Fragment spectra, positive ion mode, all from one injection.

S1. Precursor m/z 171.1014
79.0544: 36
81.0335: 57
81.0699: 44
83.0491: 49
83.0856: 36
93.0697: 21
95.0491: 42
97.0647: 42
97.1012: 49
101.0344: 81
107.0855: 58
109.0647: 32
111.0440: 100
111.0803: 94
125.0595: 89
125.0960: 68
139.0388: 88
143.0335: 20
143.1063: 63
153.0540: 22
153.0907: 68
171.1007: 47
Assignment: Ion C9H15O3+, likely [M+H]+ of C9H14O3; structure open. Confidence 0.86. Observed at 0.5 min.
Fragment ions: 79.0544: C6H7+ (C3H8O3 lost) | 81.0335: C5H5O+ (C4H10O2 lost) | 81.0699: C6H9+ (C3H6O3 lost) | 83.0491: C5H7O+ (C4H8O2 lost) | 83.0856: C6H11+ (C3H4O3 lost) | 93.0697: C7H9+ (C2H6O3 lost) | 95.0491: C6H7O+ (C3H8O2 lost) | 97.0647: C6H9O+ (C3H6O2 lost) | 97.1012: C7H13+ (C2H2O3 lost) | 107.0855: C8H11+ (CH2O2 + H2O lost) | 109.0647: C7H9O+ (C2H6O2 lost) | 111.0440: C6H7O2+ (C3H8O lost) | 111.0803: C7H11O+ (C2H4O2 lost) | 125.0595: C7H9O2+ (C2H6O lost) | 143.1063: C8H15O2+ (CO lost) | 153.0907: C9H13O2+ (H2O lost) | 171.1007: C9H15O3+ (precursor)
Candidates for C9H14O3 [M+H]+, with the chance of each: 0.16 4-hydroxybut-2-enyl 2-methylbut-2-enoate, CC=C(C)C(=O)OCC=CCO | 0.06 4-hydroxybut-2-enyl 3-methylbut-2-enoate, CC(C)=CC(=O)OCC=CCO | 0.78 none of these

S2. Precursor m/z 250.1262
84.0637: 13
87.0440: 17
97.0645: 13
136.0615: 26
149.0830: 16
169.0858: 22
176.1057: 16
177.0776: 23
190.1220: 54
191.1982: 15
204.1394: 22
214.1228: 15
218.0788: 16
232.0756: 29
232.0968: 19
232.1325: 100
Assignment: No confident match or formula. Observed at 0.5 min.

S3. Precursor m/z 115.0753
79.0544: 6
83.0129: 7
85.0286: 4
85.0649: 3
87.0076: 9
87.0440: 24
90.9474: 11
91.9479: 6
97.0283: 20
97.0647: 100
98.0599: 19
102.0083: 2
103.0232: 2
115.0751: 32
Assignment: Ion C6H11O2+, likely [M+H]+ of C6H10O2; structure open. Confidence 0.97. Observed at 0.5 min.
Fragment ions: 79.0544: C6H7+ (2 H2O lost) | 87.0440: C4H7O2+ (C2H4 lost) | 97.0647: C6H9O+ (H2O lost) | 115.0751: C6H11O2+ (precursor)
Candidates for C6H10O2 [M+H]+, with the chance of each: 0.07 3-hexenoic acid, CCC=CCC(=O)O | 0.06 Adipaldehyde, O=CCCCCC=O | 0.05 4-methyl-2-oxopentanal, CC(C)CC(=O)C=O | 0.05 2,3-hexanedione, CCCC(=O)C(C)=O | 0.04 Hexane-2,5-dione, CC(=O)CCC(C)=O | 0.73 none of these

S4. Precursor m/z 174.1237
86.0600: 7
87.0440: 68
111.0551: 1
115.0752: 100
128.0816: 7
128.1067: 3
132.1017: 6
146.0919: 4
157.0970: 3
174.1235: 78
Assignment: Ion C7H16N3O2+, likely [M+H]+ of C7H15N3O2; structure open. Confidence 0.99. Observed at 0.6 min.
Fragment ions: 86.0600: C4H8NO+ (C3H8N2O lost) | 87.0440: C4H7O2+ (C3H9N3 lost) | 115.0752: C6H11O2+ (CH5N3 lost) | 128.0816: C5H10N3O+ (C2H6O lost) | 132.1017: C6H14NO2+ (CH2N2 lost) | 174.1235: C7H16N3O2+ (precursor)
Candidates for C7H15N3O2 [M+H]+, with the chance of each: 0.17 ethyl 4-(diaminomethylideneamino)butanoate, CCOC(=O)CCCNC(=N)N (in silico) | 0.83 none of these

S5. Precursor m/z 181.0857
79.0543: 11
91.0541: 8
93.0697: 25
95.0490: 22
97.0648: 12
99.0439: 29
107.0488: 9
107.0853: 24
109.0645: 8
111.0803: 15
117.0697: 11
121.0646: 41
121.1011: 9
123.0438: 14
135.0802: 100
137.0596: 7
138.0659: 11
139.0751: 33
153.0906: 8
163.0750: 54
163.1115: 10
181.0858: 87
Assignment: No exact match. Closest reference: 3,4-dihydroxyphenylglycol, OCC(O)c1ccc(O)c(O)c1 ([M+H-H2O]+ 153.0546), shifted by +28.0313 (+C2H4). 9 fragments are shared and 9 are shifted. Ion formula C10H13O3+. Treat the relationship as a lead only. Observed at 0.6 min.
Fragment ions: 79.0543: C6H7+ | 93.0697: C7H9+ (C3H4O3 lost) | 95.0490: C6H7O+ (C4H6O2 lost) | 97.0648: C6H9O+ (C4H4O2 lost) | 107.0488: C7H7O+ (C3H6O2 lost) | 107.0853: C8H11+ (C2H2O3 lost) | 111.0803: C7H11O+ (C3H2O2 lost) | 121.0646: C8H9O+ (C2H4O2 lost) | 123.0438: C7H7O2+ (C3H6O lost) | 137.0596: C8H9O2+ (C2H4O lost) | 139.0751: C8H11O2+ (C2H2O lost) | 153.0906: C9H13O2+ (CO lost) | 163.0750: C10H11O2+ (H2O lost) | 181.0858: C10H13O3+ (precursor)

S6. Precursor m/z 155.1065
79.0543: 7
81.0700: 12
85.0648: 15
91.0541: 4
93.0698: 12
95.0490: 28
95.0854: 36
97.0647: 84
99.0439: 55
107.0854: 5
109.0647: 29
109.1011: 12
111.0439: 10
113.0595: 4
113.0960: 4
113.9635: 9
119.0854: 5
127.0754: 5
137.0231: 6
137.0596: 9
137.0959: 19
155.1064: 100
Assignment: Ion formula C9H15O2+; adduct and structure open. Confidence 1.00. Observed at 0.6 min.
Fragment ions: 79.0543: C6H7+ (C3H8O2 lost) | 81.0700: C6H9+ (C3H6O2 lost) | 85.0648: C5H9O+ (C4H6O lost) | 91.0541: C7H7+ (C2H8O2 lost) | 93.0698: C7H9+ (C2H6O2 lost) | 95.0490: C6H7O+ (C3H8O lost) | 95.0854: C7H11+ (C2H4O2 lost) | 97.0647: C6H9O+ (C3H6O lost) | 99.0439: C5H7O2+ (C4H8 lost) | 107.0854: C8H11+ (CH4O2 lost) | 109.0647: C7H9O+ (C2H6O lost) | 109.1011: C8H13+ (CH2O2 lost) | 111.0439: C6H7O2+ (C3H8 lost) | 113.0595: C6H9O2+ (C3H6 lost) | 113.0960: C7H13O+ (C2H2O lost) | 119.0854: C9H11+ (2 H2O lost) | 127.0754: C7H11O2+ (C2H4 lost) | 137.0959: C9H13O+ (H2O lost) | 155.1064: C9H15O2+ (precursor)

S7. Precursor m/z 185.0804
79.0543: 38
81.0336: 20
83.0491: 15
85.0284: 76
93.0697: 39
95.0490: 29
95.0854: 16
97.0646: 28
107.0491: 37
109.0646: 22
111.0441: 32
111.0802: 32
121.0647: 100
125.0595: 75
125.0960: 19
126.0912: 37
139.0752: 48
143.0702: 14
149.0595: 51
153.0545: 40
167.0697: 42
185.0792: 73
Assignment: Ion formula C9H13O4+; adduct and structure open. Confidence 1.00. Observed at 0.6 min.
Fragment ions: 79.0543: C6H7+ | 81.0336: C5H5O+ | 83.0491: C5H7O+ | 85.0284: C4H5O2+ | 93.0697: C7H9+ (C2H4O4 lost) | 95.0490: C6H7O+ (C3H6O3 lost) | 95.0854: C7H11+ (C2H2O4 lost) | 97.0646: C6H9O+ (C3H4O3 lost) | 107.0491: C7H7O+ (C2H6O3 lost) | 109.0646: C7H9O+ (C2H4O3 lost) | 111.0441: C6H7O2+ (C3H6O2 lost) | 111.0802: C7H11O+ (C2H2O3 lost) | 121.0647: C8H9O+ (CH2O2 + H2O lost) | 125.0595: C7H9O2+ (C2H4O2 lost) | 139.0752: C8H11O2+ (CH2O2 lost) | 143.0702: C7H11O3+ (C2H2O lost) | 149.0595: C9H9O2+ (2 H2O lost) | 153.0545: C8H9O3+ (CH4O lost) | 167.0697: C9H11O3+ (H2O lost) | 185.0792: C9H13O4+ (precursor)

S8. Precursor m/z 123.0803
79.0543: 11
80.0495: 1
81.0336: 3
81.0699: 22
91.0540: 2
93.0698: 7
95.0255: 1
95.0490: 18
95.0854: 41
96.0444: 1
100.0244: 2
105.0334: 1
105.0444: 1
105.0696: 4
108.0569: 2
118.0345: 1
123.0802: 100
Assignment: Ion formula C8H11O+; adduct and structure open. Confidence 1.00. Observed at 0.6 min.
Fragment ions: 79.0543: C6H7+ (C2H4O lost) | 81.0336: C5H5O+ (C3H6 lost) | 81.0699: C6H9+ (C2H2O lost) | 93.0698: C7H9+ (CH2O lost) | 95.0490: C6H7O+ (C2H4 lost) | 95.0854: C7H11+ (CO lost) | 105.0696: C8H9+ (H2O lost)
Candidates for C8H10O [M+H]+, with the chance of each: 0.10 2-Methylbenzyl alcohol, Cc1ccccc1CO | 0.90 none of these

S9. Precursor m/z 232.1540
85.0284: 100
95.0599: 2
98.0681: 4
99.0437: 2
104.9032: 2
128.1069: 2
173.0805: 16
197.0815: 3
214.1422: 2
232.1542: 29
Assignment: Ion formula C11H22NO4+; adduct and structure open. Confidence 1.00. Observed at 0.6 min.
Fragment ions: 85.0284: C4H5O2+ | 173.0805: C8H13O4+ (C3H9N lost) | 232.1542: C11H22NO4+ (precursor)

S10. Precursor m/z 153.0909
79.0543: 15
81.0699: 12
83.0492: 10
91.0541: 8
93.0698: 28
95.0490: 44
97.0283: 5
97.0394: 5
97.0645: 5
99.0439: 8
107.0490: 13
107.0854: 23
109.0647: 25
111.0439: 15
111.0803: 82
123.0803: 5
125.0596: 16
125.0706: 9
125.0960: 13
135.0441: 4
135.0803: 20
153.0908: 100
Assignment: Ion formula C9H13O2+; adduct and structure open. Confidence 1.00. Observed at 0.7 min.
Fragment ions: 79.0543: C6H7+ (C3H6O2 lost) | 81.0699: C6H9+ (C3H4O2 lost) | 83.0492: C5H7O+ (C4H6O lost) | 91.0541: C7H7+ (C2H6O2 lost) | 93.0698: C7H9+ (C2H4O2 lost) | 95.0490: C6H7O+ (C3H6O lost) | 97.0283: C5H5O2+ (C4H8 lost) | 97.0645: C6H9O+ (C3H4O lost) | 99.0439: C5H7O2+ (C4H6 lost) | 107.0490: C7H7O+ (C2H6O lost) | 107.0854: C8H11+ (CH2O2 lost) | 109.0647: C7H9O+ (C2H4O lost) | 111.0439: C6H7O2+ (C3H6 lost) | 111.0803: C7H11O+ (C2H2O lost) | 125.0596: C7H9O2+ (C2H4 lost) | 153.0908: C9H13O2+ (precursor)

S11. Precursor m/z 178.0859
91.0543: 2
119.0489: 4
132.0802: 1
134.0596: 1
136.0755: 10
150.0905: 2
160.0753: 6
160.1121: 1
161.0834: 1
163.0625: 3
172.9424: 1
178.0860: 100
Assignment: Ion C10H12NO2+, likely [M+H]+ of C10H11NO2; structure open. Confidence 0.90. Observed at 0.7 min.
Fragment ions: 91.0543: C7H7+ (C3H5NO2 lost) | 119.0489: C8H7O+ (C2H5NO lost) | 132.0802: C9H10N+ (CH2O2 lost) | 134.0596: C8H8NO+ (C2H4O lost) | 136.0755: C8H10NO+ (C2H2O lost) | 150.0905: C9H12NO+ (CO lost) | 160.0753: C10H10NO+ (H2O lost) | 163.0625: C9H9NO2+• | 178.0860: C10H12NO2+ (precursor)
Candidates for C10H11NO2 [M+H]+, with the chance of each: 0.14 5-Hydroxytryptophol, OCCc1c[nH]c2ccc(O)cc12 | 0.86 none of these

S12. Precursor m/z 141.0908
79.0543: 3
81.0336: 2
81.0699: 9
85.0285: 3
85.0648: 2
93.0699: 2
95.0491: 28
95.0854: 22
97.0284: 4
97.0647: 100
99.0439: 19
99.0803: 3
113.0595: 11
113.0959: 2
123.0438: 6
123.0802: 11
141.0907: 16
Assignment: Ion formula C8H13O2+; adduct and structure open. Confidence 1.00. Observed at 0.7 min.
Fragment ions: 81.0699: C6H9+ (C2H4O2 lost) | 95.0491: C6H7O+ (C2H6O lost) | 95.0854: C7H11+ (CH2O2 lost) | 97.0284: C5H5O2+ (C3H8 lost) | 97.0647: C6H9O+ (C2H4O lost) | 99.0439: C5H7O2+ (C3H6 lost) | 113.0595: C6H9O2+ (C2H4 lost) | 141.0907: C8H13O2+ (precursor)

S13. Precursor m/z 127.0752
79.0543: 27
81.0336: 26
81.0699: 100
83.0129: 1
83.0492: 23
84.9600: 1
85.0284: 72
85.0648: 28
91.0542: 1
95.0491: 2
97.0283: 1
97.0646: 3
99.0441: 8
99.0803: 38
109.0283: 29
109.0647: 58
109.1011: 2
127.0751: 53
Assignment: Ion formula C7H11O2+; adduct and structure open. Confidence 1.00. Observed at 0.7 min.
Fragment ions: 79.0543: C6H7+ (CH4O2 lost) | 81.0336: C5H5O+ (C2H6O lost) | 81.0699: C6H9+ (CH2O2 lost) | 83.0492: C5H7O+ (C2H4O lost) | 85.0284: C4H5O2+ (C3H6 lost) | 85.0648: C5H9O+ (C2H2O lost) | 99.0441: C5H7O2+ (C2H4 lost) | 99.0803: C6H11O+ (CO lost) | 109.0647: C7H9O+ (H2O lost) | 127.0751: C7H11O2+ (precursor)

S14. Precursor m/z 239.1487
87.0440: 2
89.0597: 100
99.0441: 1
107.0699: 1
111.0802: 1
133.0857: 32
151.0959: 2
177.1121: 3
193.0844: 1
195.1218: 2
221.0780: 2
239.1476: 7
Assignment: Ion formula C10H23O6+; adduct and structure open. Possibly formed in the source. Confidence 1.00. Observed at 0.7 min.
Fragment ions: 89.0597: C4H9O2+ | 133.0857: C6H13O3+ | 239.1476: C10H23O6+ (precursor)

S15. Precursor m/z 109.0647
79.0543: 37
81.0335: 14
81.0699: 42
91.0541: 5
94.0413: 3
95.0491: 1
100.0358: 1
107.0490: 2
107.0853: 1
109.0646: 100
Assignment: Ion formula C7H9O+; adduct and structure open. Confidence 1.00. Observed at 0.7 min.
Fragment ions: 79.0543: C6H7+ (CH2O lost) | 81.0335: C5H5O+ (C2H4 lost) | 81.0699: C6H9+ (CO lost) | 91.0541: C7H7+ (H2O lost) | 109.0646: C7H9O+ (precursor)

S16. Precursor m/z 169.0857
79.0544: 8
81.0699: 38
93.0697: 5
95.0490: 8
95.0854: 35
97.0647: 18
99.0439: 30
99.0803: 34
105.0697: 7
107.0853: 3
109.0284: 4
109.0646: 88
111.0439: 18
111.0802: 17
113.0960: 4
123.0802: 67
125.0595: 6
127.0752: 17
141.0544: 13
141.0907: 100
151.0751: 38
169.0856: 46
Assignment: Ion formula C9H13O3+; adduct and structure open. Confidence 1.00. Observed at 0.8 min.
Fragment ions: 79.0544: C6H7+ (C3H6O3 lost) | 81.0699: C6H9+ (C3H4O3 lost) | 93.0697: C7H9+ (C2H4O3 lost) | 95.0490: C6H7O+ (C3H6O2 lost) | 95.0854: C7H11+ (C2H2O3 lost) | 97.0647: C6H9O+ (C3H4O2 lost) | 99.0439: C5H7O2+ (C4H6O lost) | 99.0803: C6H11O+ (C3H2O2 lost) | 105.0697: C8H9+ (CH2O2 + H2O lost) | 109.0284: C6H5O2+ (C3H8O lost) | 109.0646: C7H9O+ (C2H4O2 lost) | 111.0439: C6H7O2+ (C3H6O lost) | 111.0802: C7H11O+ (C2H2O2 lost) | 125.0595: C7H9O2+ (C2H4O lost) | 127.0752: C7H11O2+ (C2H2O lost) | 141.0544: C7H9O3+ (C2H4 lost) | 141.0907: C8H13O2+ (CO lost) | 151.0751: C9H11O2+ (H2O lost) | 169.0856: C9H13O3+ (precursor)

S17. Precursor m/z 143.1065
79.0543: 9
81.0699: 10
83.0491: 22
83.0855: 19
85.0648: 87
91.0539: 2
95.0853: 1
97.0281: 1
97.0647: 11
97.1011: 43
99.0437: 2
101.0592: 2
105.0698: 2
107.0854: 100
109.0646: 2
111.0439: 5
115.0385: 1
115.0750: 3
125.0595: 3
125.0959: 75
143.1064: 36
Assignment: Ion C8H15O2+, likely [M+H]+ of C8H14O2; structure open. Confidence 0.80. Observed at 0.8 min.
Fragment ions: 79.0543: C6H7+ (C2H8O2 lost) | 81.0699: C6H9+ (C2H6O2 lost) | 83.0491: C5H7O+ (C3H8O lost) | 83.0855: C6H11+ (C2H4O2 lost) | 85.0648: C5H9O+ (C3H6O lost) | 97.0647: C6H9O+ (C2H6O lost) | 97.1011: C7H13+ (CH2O2 lost) | 107.0854: C8H11+ (2 H2O lost) | 143.1064: C8H15O2+ (precursor)

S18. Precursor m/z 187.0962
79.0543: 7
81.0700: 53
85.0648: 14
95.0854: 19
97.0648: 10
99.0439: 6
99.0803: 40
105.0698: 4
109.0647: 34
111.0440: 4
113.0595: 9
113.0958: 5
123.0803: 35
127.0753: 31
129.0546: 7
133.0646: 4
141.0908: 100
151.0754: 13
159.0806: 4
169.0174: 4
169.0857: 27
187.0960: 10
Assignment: Ion C9H15O4+, likely [M+H]+ of C9H14O4; structure open. Confidence 0.96. Observed at 0.8 min.
Fragment ions: 79.0543: C6H7+ | 81.0700: C6H9+ | 85.0648: C5H9O+ | 95.0854: C7H11+ (C2H4O4 lost) | 97.0648: C6H9O+ (C3H6O3 lost) | 99.0439: C5H7O2+ (C4H8O2 lost) | 99.0803: C6H11O+ (C3H4O3 lost) | 109.0647: C7H9O+ (C2H6O3 lost) | 111.0440: C6H7O2+ (C3H8O2 lost) | 113.0595: C6H9O2+ (C3H6O2 lost) | 113.0958: C7H13O+ (C2H2O3 lost) | 127.0753: C7H11O2+ (C2H4O2 lost) | 129.0546: C6H9O3+ (C3H6O lost) | 141.0908: C8H13O2+ (CH2O2 lost) | 151.0754: C9H11O2+ (2 H2O lost) | 169.0857: C9H13O3+ (H2O lost) | 187.0960: C9H15O4+ (precursor)

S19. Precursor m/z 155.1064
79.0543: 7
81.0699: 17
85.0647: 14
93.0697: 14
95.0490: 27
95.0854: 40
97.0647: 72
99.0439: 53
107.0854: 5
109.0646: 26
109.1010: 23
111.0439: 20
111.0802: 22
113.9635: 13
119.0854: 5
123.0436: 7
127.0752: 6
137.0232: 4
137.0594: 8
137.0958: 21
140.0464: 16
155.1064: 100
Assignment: Ion C9H15O2+, likely [M+H]+ of C9H14O2; structure open. Confidence 0.85. Observed at 0.9 min.
Fragment ions: 79.0543: C6H7+ (C3H8O2 lost) | 81.0699: C6H9+ (C3H6O2 lost) | 85.0647: C5H9O+ (C4H6O lost) | 93.0697: C7H9+ (C2H6O2 lost) | 95.0490: C6H7O+ (C3H8O lost) | 95.0854: C7H11+ (C2H4O2 lost) | 97.0647: C6H9O+ (C3H6O lost) | 99.0439: C5H7O2+ (C4H8 lost) | 107.0854: C8H11+ (CH4O2 lost) | 109.0646: C7H9O+ (C2H6O lost) | 109.1010: C8H13+ (CH2O2 lost) | 111.0439: C6H7O2+ (C3H8 lost) | 111.0802: C7H11O+ (C2H4O lost) | 119.0854: C9H11+ (2 H2O lost) | 127.0752: C7H11O2+ (C2H4 lost) | 137.0958: C9H13O+ (H2O lost) | 155.1064: C9H15O2+ (precursor)

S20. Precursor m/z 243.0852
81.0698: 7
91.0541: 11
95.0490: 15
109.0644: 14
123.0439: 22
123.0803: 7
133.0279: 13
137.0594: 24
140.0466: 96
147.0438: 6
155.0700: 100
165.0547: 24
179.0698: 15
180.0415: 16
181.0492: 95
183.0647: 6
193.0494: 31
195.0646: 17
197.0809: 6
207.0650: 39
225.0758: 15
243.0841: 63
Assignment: No annotation. Observed at 0.9 min.

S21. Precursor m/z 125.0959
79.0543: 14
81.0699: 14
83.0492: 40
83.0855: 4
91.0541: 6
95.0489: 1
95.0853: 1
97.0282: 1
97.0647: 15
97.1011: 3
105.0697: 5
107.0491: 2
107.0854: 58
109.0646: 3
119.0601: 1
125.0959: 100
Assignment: Ion formula C8H13O+; adduct and structure open. Confidence 1.00. Observed at 1.0 min.
Fragment ions: 79.0543: C6H7+ (C2H6O lost) | 81.0699: C6H9+ (C2H4O lost) | 83.0492: C5H7O+ (C3H6 lost) | 83.0855: C6H11+ (C2H2O lost) | 91.0541: C7H7+ (CH6O lost) | 97.0647: C6H9O+ (C2H4 lost) | 97.1011: C7H13+ (CO lost) | 107.0854: C8H11+ (H2O lost) | 109.0646: C7H9O+ (CH4 lost)

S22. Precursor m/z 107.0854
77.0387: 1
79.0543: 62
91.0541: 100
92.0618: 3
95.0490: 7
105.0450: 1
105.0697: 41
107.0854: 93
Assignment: Ion formula C8H11+; adduct and structure open. Confidence 1.00. Observed at 1.0 min.
Fragment ions: 79.0543: C6H7+ (C2H4 lost) | 91.0541: C7H7+ (CH4 lost) | 107.0854: C8H11+ (precursor)

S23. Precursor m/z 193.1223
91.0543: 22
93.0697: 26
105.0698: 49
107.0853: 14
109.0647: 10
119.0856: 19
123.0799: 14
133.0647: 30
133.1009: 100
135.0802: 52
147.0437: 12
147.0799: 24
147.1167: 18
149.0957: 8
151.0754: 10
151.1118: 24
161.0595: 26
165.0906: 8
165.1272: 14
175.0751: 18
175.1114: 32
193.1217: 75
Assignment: Ion formula C12H17O2+; adduct and structure open. Confidence 1.00. Observed at 1.0 min.
Fragment ions: 91.0543: C7H7+ | 93.0697: C7H9+ | 105.0698: C8H9+ (C4H8O2 lost) | 107.0853: C8H11+ (C4H6O2 lost) | 109.0647: C7H9O+ (C5H8O lost) | 119.0856: C9H11+ (C3H6O2 lost) | 133.0647: C9H9O+ (C3H8O lost) | 133.1009: C10H13+ (C2H4O2 lost) | 147.0799: C10H11O+ (C2H6O lost) | 147.1167: C11H15+ (CH2O2 lost) | 149.0957: C10H13O+ (C2H4O lost) | 151.0754: C9H11O2+ (C3H6 lost) | 151.1118: C10H15O+ (C2H2O lost) | 165.0906: C10H13O2+ (C2H4 lost) | 165.1272: C11H17O+ (CO lost) | 175.1114: C12H15O+ (H2O lost) | 193.1217: C12H17O2+ (precursor)

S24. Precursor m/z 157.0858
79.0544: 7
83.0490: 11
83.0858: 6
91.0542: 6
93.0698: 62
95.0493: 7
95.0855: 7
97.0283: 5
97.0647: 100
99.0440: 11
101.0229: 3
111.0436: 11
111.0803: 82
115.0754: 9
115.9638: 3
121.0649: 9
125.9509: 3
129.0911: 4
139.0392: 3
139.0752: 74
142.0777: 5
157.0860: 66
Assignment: Ion C8H13O3+, likely [M+H]+ of C8H12O3; structure open. Confidence 0.90. Observed at 1.0 min.
Fragment ions: 79.0544: C6H7+ (C2H6O3 lost) | 83.0490: C5H7O+ (C3H6O2 lost) | 83.0858: C6H11+ (C2H2O3 lost) | 91.0542: C7H7+ (CH6O3 lost) | 93.0698: C7H9+ (CH2O2 + H2O lost) | 95.0493: C6H7O+ (C2H6O2 lost) | 95.0855: C7H11+ (CH2O3 lost) | 97.0283: C5H5O2+ (C3H8O lost) | 97.0647: C6H9O+ (C2H4O2 lost) | 99.0440: C5H7O2+ (C3H6O lost) | 111.0436: C6H7O2+ (C2H6O lost) | 111.0803: C7H11O+ (CH2O2 lost) | 115.0754: C6H11O2+ (C2H2O lost) | 121.0649: C8H9O+ (2 H2O lost) | 129.0911: C7H13O2+ (CO lost) | 139.0752: C8H11O2+ (H2O lost) | 157.0860: C8H13O3+ (precursor)
Candidates for C8H12O3 [M+H]+, with the chance of each: 0.14 4-(3-oxobutyl)oxolan-2-one, CC(=O)CCC1COC(=O)C1 | 0.07 5-(3-oxobutyl)oxolan-2-one, CC(=O)CCC1CCC(=O)O1 | 0.06 5,5-dimethyl-3,3a,6,6a-tetrahydrofuro[3,2-b]furan-2-one, CC1(C)CC2OC(=O)CC2O1 | 0.73 none of these

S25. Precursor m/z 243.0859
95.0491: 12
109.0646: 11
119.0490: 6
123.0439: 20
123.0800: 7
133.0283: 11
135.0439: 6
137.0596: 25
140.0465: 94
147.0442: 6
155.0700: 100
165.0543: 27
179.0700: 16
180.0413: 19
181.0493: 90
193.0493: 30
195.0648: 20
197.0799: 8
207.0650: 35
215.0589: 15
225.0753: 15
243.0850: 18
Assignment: Ion C11H15O6+, likely [M+H]+ of C11H14O6; structure open. Confidence 1.00. Observed at 1.0 min.
Fragment ions: 95.0491: C6H7O+ | 109.0646: C7H9O+ | 119.0490: C8H7O+ | 123.0439: C7H7O2+ | 133.0283: C8H5O2+ | 135.0439: C8H7O2+ | 137.0596: C8H9O2+ | 140.0465: C7H8O3+• | 147.0442: C9H7O2+ (C2H8O4 lost) | 155.0700: C8H11O3+ (C3H4O3 lost) | 165.0543: C9H9O3+ (C2H6O3 lost) | 179.0700: C10H11O3+ (CH2O2 + H2O lost) | 180.0413: C9H8O4+• | 181.0493: C9H9O4+ (C2H6O2 lost) | 193.0493: C10H9O4+ (CH6O2 lost) | 195.0648: C10H11O4+ (CH4O2 lost) | 197.0799: C10H13O4+ (CH2O2 lost) | 207.0650: C11H11O4+ (2 H2O lost) | 225.0753: C11H13O5+ (H2O lost) | 243.0850: C11H15O6+ (precursor)
Candidates for C11H14O6 [M+H]+, with the chance of each: 0.48 2,3-dihydroxy-1-(4-hydroxy-3,5-dimethoxyphenyl)propan-1-one, COc1cc(C(=O)C(O)CO)cc(OC)c1O | 0.04 methyl 2-hydroxy-2-(4-hydroxy-3,5-dimethoxyphenyl)acetate, COC(=O)C(O)c1cc(OC)c(O)c(OC)c1 | 0.48 none of these

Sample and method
Species named by the depositors: Homo sapiens
Instrument: Q Exactive
Preparation in this study: Surfaces swabbed about 1 min with ethanol-moistened swabs; metabolites extracted with ethanol; analysed by LC-MS on a Q Exactive.
Extract: ethanol
Material: surface swab
Setting: house
Project: Homechem LCMS data
Accession: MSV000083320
